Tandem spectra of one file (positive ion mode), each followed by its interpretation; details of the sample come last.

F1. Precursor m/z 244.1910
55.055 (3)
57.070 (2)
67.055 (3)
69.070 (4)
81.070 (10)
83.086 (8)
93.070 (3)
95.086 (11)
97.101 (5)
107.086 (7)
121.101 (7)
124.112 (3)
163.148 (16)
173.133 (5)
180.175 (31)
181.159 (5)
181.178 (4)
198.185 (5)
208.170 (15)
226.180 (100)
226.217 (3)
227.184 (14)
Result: Likely formula C13H25NO3 ([M+H]+, ion C13H26NO3+). Class: Fatty Acyls. (p = 0.98). RT = 3.7 min.
Ranked candidates for C13H25NO3 [M+H]+: 21% 13-amino-13-oxotridecanoic acid, NC(=O)CCCCCCCCCCCC(=O)O (in silico); 79% something else
Assigned peaks: m/z 226.180 C13H24NO2+ loss of H2O; m/z 208.170 C13H22NO+ loss of 2 H2O; m/z 198.185 C12H24NO+ loss of CH2O2; m/z 181.159 C12H21O+ loss of CH5NO2; m/z 180.175 C12H22N+ loss of CH2O2 + H2O; m/z 173.133 C13H17+ loss of H9NO3; m/z 163.148 C12H19+ loss of CH7NO3; m/z 121.101 C9H13+ loss of C4H13NO3; m/z 107.086 C8H11+ loss of C5H15NO3; m/z 97.101 C7H13+ loss of C6H13NO3; m/z 95.086 C7H11+ loss of C6H15NO3; m/z 83.086 C6H11+ loss of C7H15NO3; m/z 81.070 C6H9+ loss of C7H17NO3

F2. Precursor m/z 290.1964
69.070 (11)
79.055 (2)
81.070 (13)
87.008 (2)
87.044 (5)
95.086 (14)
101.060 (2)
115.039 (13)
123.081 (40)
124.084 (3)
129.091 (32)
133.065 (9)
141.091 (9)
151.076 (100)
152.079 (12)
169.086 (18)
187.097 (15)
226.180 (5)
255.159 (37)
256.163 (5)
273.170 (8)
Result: The ion is C14H28NO5+. (p = 0.99). RT = 3.6 min.
Assigned peaks: m/z 273.170 C14H25O5+ loss of NH3; m/z 255.159 C14H23O4+ loss of H2O + NH3; m/z 226.180 C13H24NO2+ loss of CH2O2 + H2O; m/z 187.097 C9H15O4+ loss of C5H13NO; m/z 151.076 C9H11O2+ loss of C5H17NO3; m/z 141.091 C8H13O2+ loss of C6H15NO3; m/z 133.065 C9H9O+ loss of C5H19NO4; m/z 129.091 C7H13O2+ loss of C7H15NO3; m/z 123.081 C8H11O+ loss of C6H17NO4; m/z 115.039 C5H7O3+ loss of C9H21NO2; m/z 95.086 C7H11+ loss of C7H17NO5; m/z 87.044 C4H7O2+; m/z 81.070 C6H9+; m/z 69.070 C5H9+

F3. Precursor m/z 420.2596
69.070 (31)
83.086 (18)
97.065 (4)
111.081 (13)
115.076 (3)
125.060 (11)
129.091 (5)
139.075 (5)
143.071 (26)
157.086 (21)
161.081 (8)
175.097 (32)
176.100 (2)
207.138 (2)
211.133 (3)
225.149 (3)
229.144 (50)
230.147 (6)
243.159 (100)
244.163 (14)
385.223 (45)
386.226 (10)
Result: Likely formula C20H34O8 ([M+NH4]+, ion C20H38NO8+). (p = 0.96). RT = 4.2 min.
Assigned peaks: m/z 385.223 C20H33O7+ loss of H2O + NH3; m/z 243.159 C13H23O4+ loss of C7H15NO4; m/z 229.144 C12H21O4+ loss of C8H17NO4; m/z 175.097 C8H15O4+; m/z 161.081 C7H13O4+; m/z 157.086 C8H13O3+; m/z 143.071 C7H11O3+; m/z 139.075 C8H11O2+; m/z 129.091 C7H13O2+; m/z 125.060 C7H9O2+; m/z 111.081 C7H11O+; m/z 83.086 C6H11+; m/z 69.070 C5H9+

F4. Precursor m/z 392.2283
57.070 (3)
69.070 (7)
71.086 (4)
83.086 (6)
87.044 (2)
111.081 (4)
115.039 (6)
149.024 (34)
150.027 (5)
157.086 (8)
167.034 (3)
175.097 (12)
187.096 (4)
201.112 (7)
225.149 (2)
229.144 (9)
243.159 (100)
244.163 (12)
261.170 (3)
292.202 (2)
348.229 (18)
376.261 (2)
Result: Likely formula C18H30O8 ([M+NH4]+, ion C18H34NO8+). (p = 0.91). RT = 3.9 min.
Assigned peaks: m/z 243.159 C13H23O4+ loss of C5H11NO4; m/z 229.144 C12H21O4+ loss of C6H13NO4; m/z 201.112 C10H17O4+ loss of C8H17NO4; m/z 175.097 C8H15O4+; m/z 157.086 C8H13O3+; m/z 149.024 C8H5O3+; m/z 115.039 C5H7O3+; m/z 111.081 C7H11O+; m/z 83.086 C6H11+; m/z 69.070 C5H9+

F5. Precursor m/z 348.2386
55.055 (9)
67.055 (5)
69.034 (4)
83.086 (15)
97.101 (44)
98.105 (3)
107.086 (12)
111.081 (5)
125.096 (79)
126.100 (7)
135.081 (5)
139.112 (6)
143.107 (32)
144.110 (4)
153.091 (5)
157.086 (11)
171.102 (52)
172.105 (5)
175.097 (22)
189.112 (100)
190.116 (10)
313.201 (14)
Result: Likely formula C17H30O6 ([M+NH4]+, ion C17H34NO6+). (p = 0.97). RT = 4.2 min.
Assigned peaks: m/z 313.201 C17H29O5+ loss of H2O + NH3; m/z 189.112 C9H17O4+ loss of C8H17NO2; m/z 175.097 C8H15O4+ loss of C9H19NO2; m/z 171.102 C9H15O3+ loss of C8H19NO3; m/z 157.086 C8H13O3+ loss of C9H21NO3; m/z 153.091 C9H13O2+ loss of C8H21NO4; m/z 143.107 C8H15O2+; m/z 139.112 C9H15O+; m/z 135.081 C9H11O+; m/z 125.096 C8H13O+; m/z 111.081 C7H11O+; m/z 107.086 C8H11+; m/z 97.101 C7H13+; m/z 83.086 C6H11+; m/z 67.055 C5H7+; m/z 55.055 C4H7+

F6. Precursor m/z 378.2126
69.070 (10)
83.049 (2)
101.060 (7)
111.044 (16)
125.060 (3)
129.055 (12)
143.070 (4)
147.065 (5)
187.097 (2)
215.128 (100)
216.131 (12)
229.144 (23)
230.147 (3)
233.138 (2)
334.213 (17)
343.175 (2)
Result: Likely formula C17H28O8 ([M+NH4]+, ion C17H32NO8+). (p = 0.97). RT = 3.7 min.
Ranked candidates for C17H28O8 [M+NH4]+: 30% CC(C)(COC(=O)CCCCC(=O)O)COC(=O)CCCCC(=O)O; 5% 6-[3-(5-carboxypentanoyloxy)pentoxy]-6-oxohexanoic acid, CCC(CCOC(=O)CCCCC(=O)O)OC(=O)CCCCC(=O)O; 3% 6-[2-(5-carboxypentanoyloxy)pentoxy]-6-oxohexanoic acid, CCCC(COC(=O)CCCCC(=O)O)OC(=O)CCCCC(=O)O; 62% something else
Assigned peaks: m/z 229.144 C12H21O4+ loss of C5H11NO4; m/z 215.128 C11H19O4+ loss of C6H13NO4; m/z 147.065 C6H11O4+; m/z 143.070 C7H11O3+; m/z 129.055 C6H9O3+; m/z 111.044 C6H7O2+; m/z 101.060 C5H9O2+; m/z 69.070 C5H9+

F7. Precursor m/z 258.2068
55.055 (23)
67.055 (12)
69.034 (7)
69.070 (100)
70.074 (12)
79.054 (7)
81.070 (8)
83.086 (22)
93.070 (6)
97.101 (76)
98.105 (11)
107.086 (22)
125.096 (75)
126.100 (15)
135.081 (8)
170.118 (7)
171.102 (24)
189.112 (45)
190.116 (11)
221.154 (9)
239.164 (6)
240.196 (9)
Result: The ion is C14H28NO3+. (p = 1.00). RT = 3.7 min.
Assigned peaks: m/z 240.196 C14H26NO2+ loss of H2O; m/z 171.102 C9H15O3+ loss of C5H13N; m/z 170.118 C9H16NO2+ loss of C5H12O; m/z 135.081 C9H11O+ loss of C5H17NO2; m/z 125.096 C8H13O+ loss of C6H15NO2; m/z 107.086 C8H11+ loss of C6H17NO3; m/z 97.101 C7H13+ loss of C7H15NO3; m/z 93.070 C7H9+ loss of C7H19NO3; m/z 83.086 C6H11+ loss of C8H17NO3; m/z 81.070 C6H9+ loss of C8H19NO3; m/z 79.054 C6H7+ loss of C8H21NO3; m/z 69.070 C5H9+ loss of C9H19NO3; m/z 69.034 C4H5O+ loss of C10H23NO2; m/z 67.055 C5H7+ loss of C9H21NO3; m/z 55.055 C4H7+

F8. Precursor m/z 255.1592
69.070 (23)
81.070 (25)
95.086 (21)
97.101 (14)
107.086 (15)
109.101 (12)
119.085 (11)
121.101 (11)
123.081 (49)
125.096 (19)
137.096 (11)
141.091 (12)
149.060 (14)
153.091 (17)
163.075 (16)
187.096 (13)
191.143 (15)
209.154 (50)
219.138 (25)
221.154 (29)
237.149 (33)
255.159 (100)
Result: The ion is C14H23O4+. (p = 0.99). RT = 3.9 min.
Assigned peaks: m/z 255.159 C14H23O4+ precursor; m/z 237.149 C14H21O3+ loss of H2O; m/z 219.138 C14H19O2+ loss of 2 H2O; m/z 209.154 C13H21O2+ loss of CH2O2; m/z 191.143 C13H19O+ loss of CH2O2 + H2O; m/z 187.096 C9H15O4+ loss of C5H8; m/z 153.091 C9H13O2+ loss of C5H10O2; m/z 141.091 C8H13O2+ loss of C6H10O2; m/z 137.096 C9H13O+ loss of C5H10O3; m/z 125.096 C8H13O+ loss of C6H10O3; m/z 123.081 C8H11O+ loss of C6H12O3; m/z 121.101 C9H13+ loss of C5H10O4; m/z 119.085 C9H11+ loss of C5H12O4; m/z 109.101 C8H13+ loss of C6H10O4; m/z 107.086 C8H11+ loss of C6H12O4; m/z 97.101 C7H13+ loss of C7H10O4; m/z 95.086 C7H11+ loss of C7H12O4; m/z 81.070 C6H9+ loss of C8H14O4; m/z 69.070 C5H9+ loss of C9H14O4

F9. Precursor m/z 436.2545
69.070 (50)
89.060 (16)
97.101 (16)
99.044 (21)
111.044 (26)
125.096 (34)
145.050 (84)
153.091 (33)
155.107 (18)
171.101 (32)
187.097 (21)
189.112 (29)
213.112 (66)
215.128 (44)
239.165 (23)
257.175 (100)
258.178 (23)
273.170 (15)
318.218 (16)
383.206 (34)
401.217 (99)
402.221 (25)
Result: Likely formula C20H34O9 ([M+NH4]+, ion C20H38NO9+). (p = 0.94). RT = 3.8 min.
Assigned peaks: m/z 401.217 C20H33O8+ loss of H2O + NH3; m/z 383.206 C20H31O7+ loss of 2 H2O + NH3; m/z 273.170 C14H25O5+ loss of C6H13NO4; m/z 257.175 C14H25O4+ loss of C6H13NO5; m/z 239.165 C14H23O3+ loss of C6H15NO6; m/z 215.128 C11H19O4+; m/z 213.112 C11H17O4+; m/z 189.112 C9H17O4+; m/z 187.097 C9H15O4+; m/z 171.101 C9H15O3+; m/z 155.107 C9H15O2+; m/z 153.091 C9H13O2+; m/z 145.050 C6H9O4+; m/z 125.096 C8H13O+; m/z 111.044 C6H7O2+; m/z 99.044 C5H7O2+; m/z 97.101 C7H13+; m/z 89.060 C4H9O2+; m/z 69.070 C5H9+

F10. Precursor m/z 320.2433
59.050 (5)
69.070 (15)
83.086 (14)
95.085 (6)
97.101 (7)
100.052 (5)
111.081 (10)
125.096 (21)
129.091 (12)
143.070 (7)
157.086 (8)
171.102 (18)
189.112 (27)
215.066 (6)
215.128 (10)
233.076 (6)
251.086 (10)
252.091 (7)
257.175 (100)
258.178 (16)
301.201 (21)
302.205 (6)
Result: Likely formula C16H30O5 ([M+NH4]+, ion C16H34NO5+). (p = 0.91). RT = 3.7 min.
Ranked candidates for C16H30O5 [M+NH4]+: 14% Gemcabene, CC(C)(CCCCOCCCCC(C)(C)C(=O)O)C(=O)O; 7% O=C(O)CCCCCCCC(=O)OCCCCCCCO (in silico); 79% something else
Assigned peaks: m/z 257.175 C14H25O4+ loss of C2H9NO; m/z 189.112 C9H17O4+ loss of C7H17NO; m/z 171.102 C9H15O3+ loss of C7H19NO2; m/z 157.086 C8H13O3+ loss of C8H21NO2; m/z 143.070 C7H11O3+ loss of C9H23NO2; m/z 129.091 C7H13O2+ loss of C9H21NO3; m/z 125.096 C8H13O+ loss of C8H21NO4; m/z 111.081 C7H11O+; m/z 97.101 C7H13+; m/z 95.085 C7H11+; m/z 83.086 C6H11+; m/z 69.070 C5H9+; m/z 59.050 C3H7O+

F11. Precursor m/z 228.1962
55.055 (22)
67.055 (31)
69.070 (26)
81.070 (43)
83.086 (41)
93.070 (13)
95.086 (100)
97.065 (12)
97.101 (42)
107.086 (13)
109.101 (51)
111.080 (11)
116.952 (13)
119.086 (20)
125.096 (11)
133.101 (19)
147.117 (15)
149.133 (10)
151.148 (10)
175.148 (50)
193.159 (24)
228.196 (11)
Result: The ion is C13H26NO2+. Class: Fatty Acyls. (p = 1.00). RT = 3.9 min.
Assigned peaks: m/z 228.196 C13H26NO2+ precursor; m/z 193.159 C13H21O+ loss of H2O + NH3; m/z 175.148 C13H19+ loss of 2 H2O + NH3; m/z 151.148 C11H19+ loss of C2H7NO2; m/z 149.133 C11H17+ loss of C2H9NO2; m/z 147.117 C11H15+ loss of C2H11NO2; m/z 133.101 C10H13+ loss of C3H13NO2; m/z 125.096 C8H13O+ loss of C5H13NO; m/z 119.086 C9H11+ loss of C4H15NO2; m/z 111.080 C7H11O+ loss of C6H15NO; m/z 109.101 C8H13+ loss of C5H13NO2; m/z 107.086 C8H11+ loss of C5H15NO2; m/z 97.101 C7H13+ loss of C6H13NO2; m/z 97.065 C6H9O+ loss of C7H17NO; m/z 95.086 C7H11+ loss of C6H15NO2; m/z 93.070 C7H9+ loss of C6H17NO2; m/z 83.086 C6H11+ loss of C7H15NO2; m/z 81.070 C6H9+ loss of C7H17NO2; m/z 69.070 C5H9+ loss of C8H17NO2; m/z 67.055 C5H7+ loss of C8H19NO2; m/z 55.055 C4H7+ loss of C9H19NO2

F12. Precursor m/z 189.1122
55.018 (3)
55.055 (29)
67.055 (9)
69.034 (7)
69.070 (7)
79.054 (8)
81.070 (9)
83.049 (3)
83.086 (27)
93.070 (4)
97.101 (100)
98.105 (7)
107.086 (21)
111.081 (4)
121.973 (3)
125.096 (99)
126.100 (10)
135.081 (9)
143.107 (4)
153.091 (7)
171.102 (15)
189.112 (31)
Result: The ion is C9H17O4+. (p = 1.00). RT = 3.7 min.
Assigned peaks: m/z 189.112 C9H17O4+ precursor; m/z 171.102 C9H15O3+ loss of H2O; m/z 153.091 C9H13O2+ loss of 2 H2O; m/z 143.107 C8H15O2+ loss of CH2O2; m/z 135.081 C9H11O+ loss of 3 H2O; m/z 125.096 C8H13O+ loss of CH2O2 + H2O; m/z 107.086 C8H11+ loss of CH6O4; m/z 97.101 C7H13+ loss of C2H4O4; m/z 93.070 C7H9+ loss of C2H8O4; m/z 83.086 C6H11+ loss of C3H6O4; m/z 81.070 C6H9+ loss of C3H8O4; m/z 79.054 C6H7+ loss of C3H10O4; m/z 69.070 C5H9+ loss of C4H8O4; m/z 69.034 C4H5O+ loss of C5H12O3; m/z 67.055 C5H7+ loss of C4H10O4; m/z 55.055 C4H7+ loss of C5H10O4

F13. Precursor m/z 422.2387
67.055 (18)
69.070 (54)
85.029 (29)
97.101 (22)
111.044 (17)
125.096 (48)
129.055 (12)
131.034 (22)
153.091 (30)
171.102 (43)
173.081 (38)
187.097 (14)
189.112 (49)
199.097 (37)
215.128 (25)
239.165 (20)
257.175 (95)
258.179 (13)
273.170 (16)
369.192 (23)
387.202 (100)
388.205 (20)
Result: Likely formula C19H32O9 ([M+NH4]+, ion C19H36NO9+). (p = 0.96). RT = 3.7 min.
Assigned peaks: m/z 387.202 C19H31O8+ loss of H2O + NH3; m/z 369.192 C19H29O7+ loss of 2 H2O + NH3; m/z 273.170 C14H25O5+ loss of C5H11NO4; m/z 257.175 C14H25O4+ loss of C5H11NO5; m/z 239.165 C14H23O3+ loss of C5H13NO6; m/z 215.128 C11H19O4+; m/z 199.097 C10H15O4+; m/z 189.112 C9H17O4+; m/z 187.097 C9H15O4+; m/z 173.081 C8H13O4+; m/z 171.102 C9H15O3+; m/z 153.091 C9H13O2+; m/z 131.034 C5H7O4+; m/z 129.055 C6H9O3+; m/z 125.096 C8H13O+; m/z 111.044 C6H7O2+; m/z 97.101 C7H13+; m/z 85.029 C4H5O2+; m/z 69.070 C5H9+; m/z 67.055 C5H7+

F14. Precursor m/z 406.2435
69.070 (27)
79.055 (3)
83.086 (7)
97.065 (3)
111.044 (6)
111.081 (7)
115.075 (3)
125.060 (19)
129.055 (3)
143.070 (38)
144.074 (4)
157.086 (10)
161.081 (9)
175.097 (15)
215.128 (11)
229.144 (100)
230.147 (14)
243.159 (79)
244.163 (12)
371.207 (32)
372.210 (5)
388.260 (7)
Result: Likely formula C19H32O8 ([M+NH4]+, ion C19H36NO8+). (p = 0.94). RT = 4.0 min.
Assigned peaks: m/z 371.207 C19H31O7+ loss of H2O + NH3; m/z 243.159 C13H23O4+ loss of C6H13NO4; m/z 229.144 C12H21O4+ loss of C7H15NO4; m/z 215.128 C11H19O4+ loss of C8H17NO4; m/z 175.097 C8H15O4+; m/z 161.081 C7H13O4+; m/z 157.086 C8H13O3+; m/z 143.070 C7H11O3+; m/z 125.060 C7H9O2+; m/z 111.081 C7H11O+; m/z 111.044 C6H7O2+; m/z 83.086 C6H11+; m/z 69.070 C5H9+

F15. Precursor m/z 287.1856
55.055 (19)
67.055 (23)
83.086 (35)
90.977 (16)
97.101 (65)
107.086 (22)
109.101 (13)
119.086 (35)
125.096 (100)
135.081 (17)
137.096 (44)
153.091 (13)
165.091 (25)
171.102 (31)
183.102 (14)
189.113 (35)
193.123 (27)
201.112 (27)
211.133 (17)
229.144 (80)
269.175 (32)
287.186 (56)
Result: Tentative composition C15H27O5+. (p = 0.76). RT = 3.5 min.
Assigned peaks: m/z 287.186 C15H27O5+ precursor; m/z 269.175 C15H25O4+ loss of H2O; m/z 229.144 C12H21O4+ loss of C3H6O; m/z 211.133 C12H19O3+ loss of C3H8O2; m/z 201.112 C10H17O4+ loss of C5H10O; m/z 193.123 C12H17O2+ loss of C3H10O3; m/z 189.113 C9H17O4+ loss of C6H10O; m/z 183.102 C10H15O3+ loss of C5H12O2; m/z 171.102 C9H15O3+ loss of C6H12O2; m/z 153.091 C9H13O2+ loss of C6H14O3; m/z 137.096 C9H13O+ loss of C6H14O4; m/z 135.081 C9H11O+ loss of C6H16O4; m/z 125.096 C8H13O+ loss of C7H14O4; m/z 119.086 C9H11+ loss of C6H16O5; m/z 109.101 C8H13+ loss of C7H14O5; m/z 107.086 C8H11+ loss of C7H16O5; m/z 97.101 C7H13+ loss of C8H14O5; m/z 83.086 C6H11+; m/z 67.055 C5H7+; m/z 55.055 C4H7+

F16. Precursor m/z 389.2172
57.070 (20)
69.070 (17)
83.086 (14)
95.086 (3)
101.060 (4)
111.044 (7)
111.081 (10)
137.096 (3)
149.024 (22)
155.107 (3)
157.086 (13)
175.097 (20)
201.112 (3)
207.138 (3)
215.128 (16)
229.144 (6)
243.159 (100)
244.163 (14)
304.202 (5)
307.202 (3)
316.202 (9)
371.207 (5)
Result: Likely formula C19H32O8 ([M+H]+, ion C19H33O8+). Class: Carboxylic acids and derivatives. (p = 0.95). RT = 4.0 min.
Assigned peaks: m/z 371.207 C19H31O7+ loss of H2O; m/z 243.159 C13H23O4+ loss of C6H10O4; m/z 229.144 C12H21O4+ loss of C7H12O4; m/z 215.128 C11H19O4+ loss of C8H14O4; m/z 175.097 C8H15O4+; m/z 157.086 C8H13O3+; m/z 149.024 C8H5O3+; m/z 111.081 C7H11O+; m/z 111.044 C6H7O2+; m/z 101.060 C5H9O2+; m/z 83.086 C6H11+; m/z 69.070 C5H9+; m/z 57.070 C4H9+

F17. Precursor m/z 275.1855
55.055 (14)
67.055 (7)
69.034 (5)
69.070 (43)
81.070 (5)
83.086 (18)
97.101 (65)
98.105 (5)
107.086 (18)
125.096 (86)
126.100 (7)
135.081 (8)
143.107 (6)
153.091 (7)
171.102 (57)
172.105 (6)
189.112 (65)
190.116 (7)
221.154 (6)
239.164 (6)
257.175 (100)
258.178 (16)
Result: Likely formula C14H26O5 ([M+H]+, ion C14H27O5+). (p = 0.99). RT = 3.7 min.
Ranked candidates for C14H26O5 [M+H]+: 30% neopentyl glycol azelate, CC(C)(CO)COC(=O)CCCCCCCC(=O)O; 9% 9-(5-hydroxypentoxy)-9-oxononanoic acid, O=C(O)CCCCCCCC(=O)OCCCCCO; 61% something else
Assigned peaks: m/z 257.175 C14H25O4+ loss of H2O; m/z 239.164 C14H23O3+ loss of 2 H2O; m/z 221.154 C14H21O2+ loss of 3 H2O; m/z 189.112 C9H17O4+ loss of C5H10O; m/z 171.102 C9H15O3+ loss of C5H12O2; m/z 143.107 C8H15O2+ loss of C6H12O3; m/z 135.081 C9H11O+ loss of C5H16O4; m/z 125.096 C8H13O+ loss of C6H14O4; m/z 107.086 C8H11+ loss of C6H16O5; m/z 97.101 C7H13+ loss of C7H14O5; m/z 83.086 C6H11+ loss of C8H16O5; m/z 81.070 C6H9+ loss of C8H18O5; m/z 69.070 C5H9+; m/z 69.034 C4H5O+; m/z 67.055 C5H7+; m/z 55.055 C4H7+

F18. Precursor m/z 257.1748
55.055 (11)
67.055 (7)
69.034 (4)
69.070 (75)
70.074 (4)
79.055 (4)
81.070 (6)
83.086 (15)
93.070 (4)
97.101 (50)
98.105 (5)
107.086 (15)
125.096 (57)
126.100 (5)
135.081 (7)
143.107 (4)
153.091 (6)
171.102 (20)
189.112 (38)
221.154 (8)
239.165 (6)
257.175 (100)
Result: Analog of Azelaic acid (O=C(O)CCCCCCCC(=O)O); mass difference +68.0626, +C5H8. Ion C14H25O4+, neutral C14H24O4. The link is tentative. RT = 4.1 min.
Assigned peaks: m/z 257.175 C14H25O4+ precursor; m/z 239.165 C14H23O3+ loss of H2O; m/z 221.154 C14H21O2+ loss of 2 H2O; m/z 189.112 C9H17O4+ loss of C5H8; m/z 171.102 C9H15O3+ loss of C5H10O; m/z 153.091 C9H13O2+ loss of C5H12O2; m/z 143.107 C8H15O2+ loss of C6H10O2; m/z 135.081 C9H11O+ loss of C5H14O3; m/z 125.096 C8H13O+ loss of C6H12O3; m/z 107.086 C8H11+ loss of C6H14O4; m/z 97.101 C7H13+ loss of C7H12O4; m/z 93.070 C7H9+ loss of C7H16O4; m/z 83.086 C6H11+ loss of C8H14O4; m/z 81.070 C6H9+ loss of C8H16O4; m/z 79.055 C6H7+ loss of C8H18O4; m/z 69.070 C5H9+ loss of C9H16O4; m/z 69.034 C4H5O+ loss of C10H20O3; m/z 67.055 C5H7+ loss of C9H18O4; m/z 55.055 C4H7+

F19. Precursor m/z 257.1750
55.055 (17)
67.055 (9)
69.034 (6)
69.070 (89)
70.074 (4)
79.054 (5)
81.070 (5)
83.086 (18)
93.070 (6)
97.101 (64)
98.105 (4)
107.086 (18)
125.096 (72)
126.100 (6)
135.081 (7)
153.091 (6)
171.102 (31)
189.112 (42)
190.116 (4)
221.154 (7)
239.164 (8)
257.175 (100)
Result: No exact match. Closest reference: Azelaic acid, O=C(O)CCCCCCCC(=O)O ([M+H]+ 189.1121), shifted by +68.0626 (+C5H8). That gives C14H24O4 ([M+H]+). The scaffold is a hypothesis. May be an in-source fragment of F13. RT = 3.7 min.
Assigned peaks: m/z 257.175 C14H25O4+ precursor; m/z 239.164 C14H23O3+ loss of H2O; m/z 221.154 C14H21O2+ loss of 2 H2O; m/z 189.112 C9H17O4+ loss of C5H8; m/z 171.102 C9H15O3+ loss of C5H10O; m/z 153.091 C9H13O2+ loss of C5H12O2; m/z 135.081 C9H11O+ loss of C5H14O3; m/z 125.096 C8H13O+ loss of C6H12O3; m/z 107.086 C8H11+ loss of C6H14O4; m/z 97.101 C7H13+ loss of C7H12O4; m/z 93.070 C7H9+ loss of C7H16O4; m/z 83.086 C6H11+ loss of C8H14O4; m/z 81.070 C6H9+ loss of C8H16O4; m/z 79.054 C6H7+ loss of C8H18O4; m/z 69.070 C5H9+ loss of C9H16O4; m/z 69.034 C4H5O+ loss of C10H20O3; m/z 67.055 C5H7+ loss of C9H18O4; m/z 55.055 C4H7+

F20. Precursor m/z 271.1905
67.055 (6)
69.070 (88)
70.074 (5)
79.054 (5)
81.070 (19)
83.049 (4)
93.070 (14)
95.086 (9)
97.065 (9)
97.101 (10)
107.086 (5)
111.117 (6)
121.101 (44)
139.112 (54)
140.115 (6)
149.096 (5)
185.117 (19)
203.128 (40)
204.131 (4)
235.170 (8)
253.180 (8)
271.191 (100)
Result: The ion is C15H27O4+. (p = 1.00). RT = 4.0 min.
Assigned peaks: m/z 271.191 C15H27O4+ precursor; m/z 253.180 C15H25O3+ loss of H2O; m/z 235.170 C15H23O2+ loss of 2 H2O; m/z 203.128 C10H19O4+ loss of C5H8; m/z 185.117 C10H17O3+ loss of C5H10O; m/z 149.096 C10H13O+ loss of C5H14O3; m/z 139.112 C9H15O+ loss of C6H12O3; m/z 121.101 C9H13+ loss of C6H14O4; m/z 111.117 C8H15+ loss of C7H12O4; m/z 107.086 C8H11+ loss of C7H16O4; m/z 97.101 C7H13+ loss of C8H14O4; m/z 97.065 C6H9O+ loss of C9H18O3; m/z 95.086 C7H11+ loss of C8H16O4; m/z 93.070 C7H9+ loss of C8H18O4; m/z 83.049 C5H7O+ loss of C10H20O3; m/z 81.070 C6H9+ loss of C9H18O4; m/z 79.054 C6H7+ loss of C9H20O4; m/z 69.070 C5H9+; m/z 67.055 C5H7+

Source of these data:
Organism or sample type: Mus musculus
Mass spectrometer: Q Exactive
Study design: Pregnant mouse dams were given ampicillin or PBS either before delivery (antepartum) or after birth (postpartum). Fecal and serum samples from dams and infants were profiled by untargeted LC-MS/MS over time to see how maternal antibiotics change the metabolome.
Method: C18 positive mode DDA Q Exactive
Material: serum
Title: Maternal Infant Mouse Antibiotics
Keywords: antibiotics, milk
